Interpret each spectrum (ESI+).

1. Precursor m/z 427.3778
strong (>30%): 139.111 [C9H15O+] 185.117 [C10H17O3+] 186.120 203.128 [C10H19O4+] 204.131
medium (5-30%): 57.070 [C4H9+] 71.085 [C5H11+] 74.096 81.070 [C6H9+] 121.101 [C9H13+] 122.104 140.115
weak (<5%): 58.073 69.069 72.089 82.073 88.112 97.065 101.081 102.128 111.116 149.096 158.127 167.106 [C10H15O2+] 191.990 203.105 345.400 372.768
ID: Ion C26H51O4+, likely [M+H]+ of C26H50O4; structure open. Class: Fatty Acyls. Confidence 0.99. Eluted at 2880 s.
Chance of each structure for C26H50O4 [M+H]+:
bis (2ethylhexyl) sebacate, CCCCC(CC)COC(=O)CCCCCCCCC(=O)OCC(CC)CCCC 0.10
Dioctyl sebacate, CCCCCCCCOC(=O)CCCCCCCCC(=O)OCCCCCCCC 0.10
bis(6-methylheptyl) decanedioate, CC(C)CCCCCOC(=O)CCCCCCCCC(=O)OCCCCCC(C)C 0.03
none of these 0.77

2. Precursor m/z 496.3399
strong (>30%): 104.107 [C5H14NO+] 184.073 [C5H15NO4P+]
medium (5-30%): 172.215 293.739 470.330 496.340 [precursor]
weak (<5%): 102.999
ID: [M+H]+ of LPC 16:0, C24H50NO7P (rule-based lipid annotation). The spectrum gives chain length, not branching or attachment site. Eluted at 2860 s.

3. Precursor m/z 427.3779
strong (>30%): 203.127 [C10H19O4+] 204.131
medium (5-30%): 57.070 [C4H9+] 71.085 [C5H11+] 121.101 [C9H13+] 122.104 139.111 [C9H15O+] 140.115
weak (<5%): 72.088 81.070 88.112 150.099 203.149
ID: Ion C26H51O4+, likely [M+H]+ of C26H50O4; structure open. Class: Fatty Acyls. Confidence 0.99. Eluted at 2866 s.
Chance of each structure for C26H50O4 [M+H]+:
bis (2ethylhexyl) sebacate, CCCCC(CC)COC(=O)CCCCCCCCC(=O)OCC(CC)CCCC 0.30
Dioctyl sebacate, CCCCCCCCOC(=O)CCCCCCCCC(=O)OCCCCCCCC 0.18
bis(6-methylheptyl) decanedioate, CC(C)CCCCCOC(=O)CCCCCCCCC(=O)OCCCCCC(C)C 0.05
bis(2-ethylhexyl) 2-ethyloctanedioate, CCCCC(CC)COC(=O)CCCCCC(CC)C(=O)OCC(CC)CCCC 0.04
none of these 0.43

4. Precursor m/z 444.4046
strong (>30%): 185.117 [C10H17O3+] 203.128 [C10H19O4+]
medium (5-30%): 71.086 [C5H11+] 121.101 [C9H13+] 139.112 [C9H15O+]
weak (<5%): 57.070 [C4H9+] 149.095 157.122 315.253
ID: Ion formula C26H54NO4+; adduct and structure open. Class: Fatty Acyls. Confidence 1.00. Eluted at 2861 s.

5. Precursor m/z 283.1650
strong (>30%): 88.075 [C4H10NO+] 142.086 [C7H12NO2+]
medium (5-30%): 55.018 [C3H3O+]
ID: Ion formula probably C14H23N2O4+. Confidence 0.74. Eluted at 2870 s.

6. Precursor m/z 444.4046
strong (>30%): 185.117 [C10H17O3+] 203.128 [C10H19O4+]
medium (5-30%): 57.070 [C4H9+] 71.086 [C5H11+] 121.101 [C9H13+] 139.112 [C9H15O+]
weak (<5%): 81.070 149.096 167.106 203.105 221.085 222.085 315.252
ID: Ion formula C26H54NO4+; adduct and structure open. Class: Fatty Acyls. Confidence 1.00. Eluted at 2873 s.

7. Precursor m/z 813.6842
strong (>30%): 184.073 [C5H15NO4P+]
medium (5-30%): 185.076
weak (<5%): 82.984 86.096 124.999 216.119 460.347
ID: Level 3: SM 42:2;O2 | C47H93N2O6P | [M+H]+. Eluted at 2880 s.

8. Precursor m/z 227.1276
strong (>30%): 55.054 [C4H7+] 83.085 [C6H11+]
medium (5-30%): 55.018 [C3H3O+] 73.028 [C3H5O2+]
weak (<5%): 53.038 57.070 69.070 81.070 100.112
ID: Ion C12H19O4+, likely [M+H]+ of C12H18O4; structure open. Confidence 0.99. Eluted at 2870 s.
Chance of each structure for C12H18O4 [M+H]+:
1,6-Bis(acryloyloxy)hexane, C=CC(=O)OCCCCCCOC(=O)C=C 0.49
(3-methyl-5-prop-2-enoyloxypentyl) prop-2-enoate, C=CC(=O)OCCC(C)CCOC(=O)C=C 0.07
2-prop-2-enoyloxyhexyl prop-2-enoate, C=CC(=O)OCC(CCCC)OC(=O)C=C 0.04
5-prop-2-enoyloxyhexyl prop-2-enoate, C=CC(=O)OCCCCC(C)OC(=O)C=C 0.04
none of these 0.36

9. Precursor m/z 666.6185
strong (>30%): 369.352 [C27H45+]
medium (5-30%): 95.085 [C7H11+] 135.116 [C10H15+] 147.116 [C11H15+] 161.133 [C12H17+] 175.148 [C13H19+]
weak (<5%): 81.070 [C6H9+] 109.101 [C8H13+] 189.164 [C14H21+] 245.155 495.326
ID: cholesteryl ester; CE 18:2; C45H76O2; [M+NH4]+. The chain is known only by its carbons and double bonds. Eluted at 2858 s.

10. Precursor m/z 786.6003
strong (>30%): 184.073 [C5H15NO4P+]
medium (5-30%): 185.076
weak (<5%): 86.096 [C5H12N+] 125.000 186.077 270.902
ID: Level 3: PC 36:2 | C44H84NO8P | [M+H]+. Eluted at 2864 s.

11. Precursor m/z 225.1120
strong (>30%): 55.018 [C3H3O+] 81.070 [C6H9+] 105.033 [C7H5O+]
medium (5-30%): 57.070 [C4H9+] 79.054 [C6H7+] 102.127 147.044 [C9H7O2+ (loss of C3H10O2)]
weak (<5%): 51.920 55.054 56.927 68.997 69.070 95.049 95.086 [C7H11+] 123.079 128.939 136.955 143.980
ID: Ion C12H17O4+, likely [M+H]+ of C12H16O4; structure open. Confidence 0.92. Eluted at 2870 s.
Chance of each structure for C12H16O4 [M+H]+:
(2-prop-2-enoyloxycyclohexyl) prop-2-enoate, C=CC(=O)OC1CCCCC1OC(=O)C=C 0.10
(4-prop-2-enoyloxycyclohexyl) prop-2-enoate, C=CC(=O)OC1CCC(OC(=O)C=C)CC1 0.08
(3-prop-2-enoyloxycyclohexyl) prop-2-enoate, C=CC(=O)OC1CCCC(OC(=O)C=C)C1 0.03
none of these 0.79

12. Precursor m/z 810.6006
strong (>30%): 184.073 [C5H15NO4P+]
medium (5-30%): 86.096 [C5H12N+] 185.076
ID: phosphatidylcholine; PC 38:4; C46H84NO8P; [M+H]+. Only the total of carbons and double bonds is known. Eluted at 2866 s.

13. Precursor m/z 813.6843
strong (>30%): 184.073 [C5H15NO4P+]
medium (5-30%): 185.076
weak (<5%): 86.096 124.999 [C2H6O4P+] 488.282 488.702
ID: sphingomyelin; SM 42:2;O2; C47H93N2O6P; [M+H]+. Sum composition; the individual chains are not resolved. Eluted at 2868 s.

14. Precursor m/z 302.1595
strong (>30%): 99.043 [C5H7O2+]
medium (5-30%): 55.018 [C3H3O+] 213.111 [C11H17O4+ (loss of C3H7NO2)]
weak (<5%): 102.090 150.878
ID: Ion C14H24NO6+, likely [M+NH4]+ of C14H20O6; structure open. Confidence 0.97. Eluted at 2861 s.

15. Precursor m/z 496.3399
strong (>30%): 104.107 [C5H14NO+] 184.073 [C5H15NO4P+]
medium (5-30%): 81.968 86.096 [C5H12N+] 112.933 117.964 496.338 [precursor]
ID: lysophosphatidylcholine; LPC 16:0; C24H50NO7P; [M+H]+. Branching and the place of the chain on the backbone are not determined. Eluted at 2872 s.

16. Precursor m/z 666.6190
strong (>30%): 369.351 [C27H45+]
medium (5-30%): 135.116 [C10H15+] 147.116 [C11H15+] 149.133 [C11H17+] 161.131 [C12H17+] 175.147 [C13H19+] 189.164 [C14H21+] 203.179 [C15H23+] 243.208 287.272 [C21H35+]
weak (<5%): 95.085 [C7H11+] 109.100 [C8H13+] 130.122 [C7H16NO+] 229.194 [C17H25+] 487.323
ID: Lipid: CE 18:2 (C45H76O2, [M+NH4]+). The chain is known only by its carbons and double bonds. Eluted at 2876 s.

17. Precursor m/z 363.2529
strong (>30%): 57.070 [C4H9+] 102.127 149.023 [C8H5O3+]
medium (5-30%): 55.018 [C3H3O+] 143.148 163.143 170.960 308.819
ID: Ion formula C22H35O4+; adduct and structure open. Class: Benzene and substituted derivatives. Confidence 0.94. Eluted at 2862 s.
Chance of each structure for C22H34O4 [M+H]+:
Diisoheptyl phthalate, CC(C)CCCCOC(=O)c1ccccc1C(=O)OCCCCC(C)C 0.22
Diheptyl phthalate, CCCCCCCOC(=O)c1ccccc1C(=O)OCCCCCCC 0.15
2-(12-methyltridecoxycarbonyl)benzoic acid, CC(C)CCCCCCCCCCCOC(=O)c1ccccc1C(=O)O 0.03
none of these 0.60

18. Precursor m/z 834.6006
strong (>30%): 184.073 [C5H15NO4P+]
medium (5-30%): 86.096 [C5H12N+] 814.926
weak (<5%): 598.035
ID: Ion C48H85NO8P+, likely [M+H]+ of C48H84NO8P; structure open. Class: Glycerophospholipids. Confidence 0.95. Eluted at 2880 s.

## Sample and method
Source: Homo sapiens
Mass spectrometer: Orbitrap Eclipse
Preparation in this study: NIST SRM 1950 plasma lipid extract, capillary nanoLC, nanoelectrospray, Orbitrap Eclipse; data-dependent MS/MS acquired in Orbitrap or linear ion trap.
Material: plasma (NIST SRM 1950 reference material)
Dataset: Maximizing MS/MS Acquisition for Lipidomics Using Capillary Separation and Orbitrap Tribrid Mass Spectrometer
Keywords: lipidomics, nanoLC, tribrid instrument
